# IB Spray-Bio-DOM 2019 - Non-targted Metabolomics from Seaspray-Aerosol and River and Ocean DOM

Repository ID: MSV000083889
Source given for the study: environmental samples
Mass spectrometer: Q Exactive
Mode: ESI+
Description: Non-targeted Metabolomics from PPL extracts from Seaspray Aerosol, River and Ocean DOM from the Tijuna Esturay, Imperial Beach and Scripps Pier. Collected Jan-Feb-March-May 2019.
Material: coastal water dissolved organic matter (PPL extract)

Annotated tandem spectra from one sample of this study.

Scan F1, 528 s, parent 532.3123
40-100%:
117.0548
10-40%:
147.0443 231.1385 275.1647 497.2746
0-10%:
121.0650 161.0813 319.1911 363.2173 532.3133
C26H46NO10+; most likely C26H42O10 as [M+NH4]+. No structure assigned. (p = 0.95)

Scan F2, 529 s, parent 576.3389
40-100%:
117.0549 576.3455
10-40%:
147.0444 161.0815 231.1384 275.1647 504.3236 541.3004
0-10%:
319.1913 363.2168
Fragment formulas: 275.1647 C17H23O3+, 231.1384 C15H19O2+, 147.0444 C9H7O2+, 117.0549 C5H9O3+. C28H50NO11+; most likely C28H46O11 as [M+NH4]+. No structure assigned. (p = 0.95)

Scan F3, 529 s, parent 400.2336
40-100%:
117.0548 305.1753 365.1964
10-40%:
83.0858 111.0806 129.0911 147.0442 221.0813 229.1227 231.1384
C20H34NO7+; most likely C20H30O7 as [M+NH4]+. No structure assigned. (p = 0.93)

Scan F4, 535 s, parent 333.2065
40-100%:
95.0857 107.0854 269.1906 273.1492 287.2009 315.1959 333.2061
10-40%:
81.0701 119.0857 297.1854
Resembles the [M+H-H2O]+ spectrum of 7-hydroxy-10-(hydroxymethyl)-4,8,11,15-tetramethylbicyclo[11.2.0]pentadeca-4,8,14-trien-6-one (CC1=CC(=O)C(O)C(C)=CC(CO)C(C)CC2C=C(C)C2CC1, m/z 301.2162); the precursor differs by +O2. Ion formula C20H29O4+. The link is tentative.

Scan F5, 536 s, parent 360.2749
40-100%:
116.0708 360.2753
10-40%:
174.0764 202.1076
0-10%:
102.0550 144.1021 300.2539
The ion is C19H38NO5+. (p = 1.00)

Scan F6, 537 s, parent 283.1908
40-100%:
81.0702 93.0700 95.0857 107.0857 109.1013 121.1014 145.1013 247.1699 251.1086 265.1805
C16H27O4+; most likely C16H26O4 as [M+H]+. No structure assigned. (p = 0.91)

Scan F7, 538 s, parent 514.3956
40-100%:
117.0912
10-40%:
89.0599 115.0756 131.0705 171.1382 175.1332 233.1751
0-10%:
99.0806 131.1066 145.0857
Peaks explained: 233.1751 C12H25O4+, 175.1332 C9H19O3+, 171.1382 C10H19O2+, 131.0705 C6H11O3+, 117.0912 C6H13O2+, 115.0756 C6H11O2+. C25H56NO9+; most likely C25H52O9 as [M+NH4]+. No structure assigned. Likely class: Organooxygen compounds. (p = 0.96)

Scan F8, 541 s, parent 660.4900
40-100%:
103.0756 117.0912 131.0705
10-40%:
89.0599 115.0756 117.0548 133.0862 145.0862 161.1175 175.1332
Main product ions: 161.1175 C8H17O3+, 145.0862 C7H13O3+, 131.0705 C6H11O3+, 117.0912 C6H13O2+, 103.0756 C5H11O2+, 89.0599 C4H9O2+. C32H70NO12+; most likely C32H66O12 as [M+NH4]+. No structure assigned. (p = 0.90)

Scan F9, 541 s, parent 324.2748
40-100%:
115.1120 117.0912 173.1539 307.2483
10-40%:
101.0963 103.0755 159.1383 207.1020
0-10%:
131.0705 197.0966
C16H38NO5+; most likely C16H34O5 as [M+NH4]+. No structure assigned. (p = 0.99).
Candidates for C16H34O5 [M+NH4]+, with the chance of each: 3-[3-[3-(3-butoxypropoxy)propoxy]propoxy]propan-1-ol, CCCCOCCCOCCCOCCCOCCCO 0.10; CCCCOCC(C)OCC(C)OCC(C)OCC(C)O 0.09; something else 0.81

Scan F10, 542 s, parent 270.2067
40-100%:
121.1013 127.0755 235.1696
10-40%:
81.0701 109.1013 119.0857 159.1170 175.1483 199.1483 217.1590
C15H28NO3+; most likely C15H24O3 as [M+NH4]+. No structure assigned. (p = 0.97)

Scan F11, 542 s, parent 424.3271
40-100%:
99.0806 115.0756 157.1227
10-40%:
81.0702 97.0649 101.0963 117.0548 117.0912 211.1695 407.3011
Fragment formulas: 157.1227 C9H17O2+, 115.0756 C6H11O2+, 99.0806 C6H11O+. C21H46NO7+; most likely C21H42O7 as [M+NH4]+. No structure assigned. (p = 0.91).
Candidates for C21H42O7 [M+NH4]+, with the chance of each: C=CCOCC(C)OCC(C)OCC(C)OCC(C)OCC(C)OCC(C)O 0.33; C=CCOCCCOCCCOCCCOCCCOCCCOCCCO (in silico) 0.04; something else 0.63

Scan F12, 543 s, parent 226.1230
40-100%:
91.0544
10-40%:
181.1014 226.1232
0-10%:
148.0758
Main product ions: 181.1014 C14H13+, 148.0758 C9H10NO+, 91.0544 C7H7+. The ion is C15H16NO+. (p = 1.00)

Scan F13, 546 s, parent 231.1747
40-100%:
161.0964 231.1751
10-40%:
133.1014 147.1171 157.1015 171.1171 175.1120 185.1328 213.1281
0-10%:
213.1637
The ion is C16H23O+. (p = 0.99)

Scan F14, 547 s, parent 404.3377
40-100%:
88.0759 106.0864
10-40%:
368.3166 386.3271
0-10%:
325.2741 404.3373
C22H46NO5+; most likely C22H45NO5 as [M+H]+. No structure assigned. (p = 0.99).
Candidates for C22H45NO5 [M+H]+, with the chance of each: CCCCCCCCC(O)C(O)CCCCCCCC(=O)N(CCO)CCO (in silico) 0.15; something else 0.85

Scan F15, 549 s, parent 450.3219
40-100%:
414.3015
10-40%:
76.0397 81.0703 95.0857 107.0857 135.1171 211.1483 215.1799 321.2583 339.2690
Assigned ions: 414.3015 C26H40NO3+, 339.2690 C24H35O+, 321.2583 C24H33+, 76.0397 C2H6NO2+. Glycoursodeoxycholic acid, CC(CCC(=O)NCC(=O)O)C1CCC2C3C(O)CC4CC(O)CCC4(C)C3CCC12C or a close isomer (C26H43NO5, [M+H]+). (p = 0.96).
Candidates for C26H43NO5 [M+H]+, with the chance of each: glycodeoxycholic acid, CC(CCC(=O)NCC(=O)O)C1CCC2C3CCC4CC(O)CCC4(C)C3CC(O)C12C 0.30; Glycoursodeoxycholic acid, CC(CCC(=O)NCC(=O)O)C1CCC2C3C(O)CC4CC(O)CCC4(C)C3CCC12C 0.11; something else 0.59

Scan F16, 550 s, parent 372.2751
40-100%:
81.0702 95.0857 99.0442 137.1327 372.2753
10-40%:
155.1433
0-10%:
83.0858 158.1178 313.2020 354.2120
Assigned ions: 313.2020 C17H29O5+, 155.1433 C10H19O+, 137.1327 C10H17+, 99.0442 C5H7O2+, 95.0857 C7H11+, 81.0702 C6H9+. The ion is C20H38NO5+. (p = 0.99)

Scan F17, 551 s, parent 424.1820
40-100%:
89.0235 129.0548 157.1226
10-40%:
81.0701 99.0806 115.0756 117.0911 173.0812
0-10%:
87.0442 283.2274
Fragment formulas: 157.1226 C9H17O2+, 129.0548 C6H9O3+, 115.0756 C6H11O2+, 99.0806 C6H11O+, 89.0235 C3H5O3+, 81.0701 C6H9+. C17H30NO11+; most likely C17H26O11 as [M+NH4]+. No structure assigned. (p = 0.79).
Candidates for C17H26O11 [M+NH4]+, with the chance of each: C=CCOC(=O)OCCOCCOC(=O)OCCOCCOC(=O)OCC=C (in silico) 0.14; something else 0.86

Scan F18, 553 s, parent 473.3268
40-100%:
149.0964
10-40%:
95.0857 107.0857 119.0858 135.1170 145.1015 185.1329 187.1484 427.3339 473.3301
Main product ions: 187.1484 C14H19+, 185.1329 C14H17+, 149.0964 C10H13O+, 135.1170 C10H15+, 107.0857 C8H11+, 95.0857 C7H11+. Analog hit: Platanic acid | CC(=O)C1CCC2(C(=O)O)CCC3(C)C(CCC4C5(C)CCC(O)C(C)(C)C5CCC43C)C12 | [M+H]+ | delta +13.9793 | +O -H2. So [M+H]+ of C29H44O5. The link is tentative.

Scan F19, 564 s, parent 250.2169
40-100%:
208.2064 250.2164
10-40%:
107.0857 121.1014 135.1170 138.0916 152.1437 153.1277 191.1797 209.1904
The ion is C16H28NO+. (p = 0.99)

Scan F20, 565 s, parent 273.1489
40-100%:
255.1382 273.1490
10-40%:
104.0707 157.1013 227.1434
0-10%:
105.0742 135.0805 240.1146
The ion is C17H21O3+. (p = 0.99)
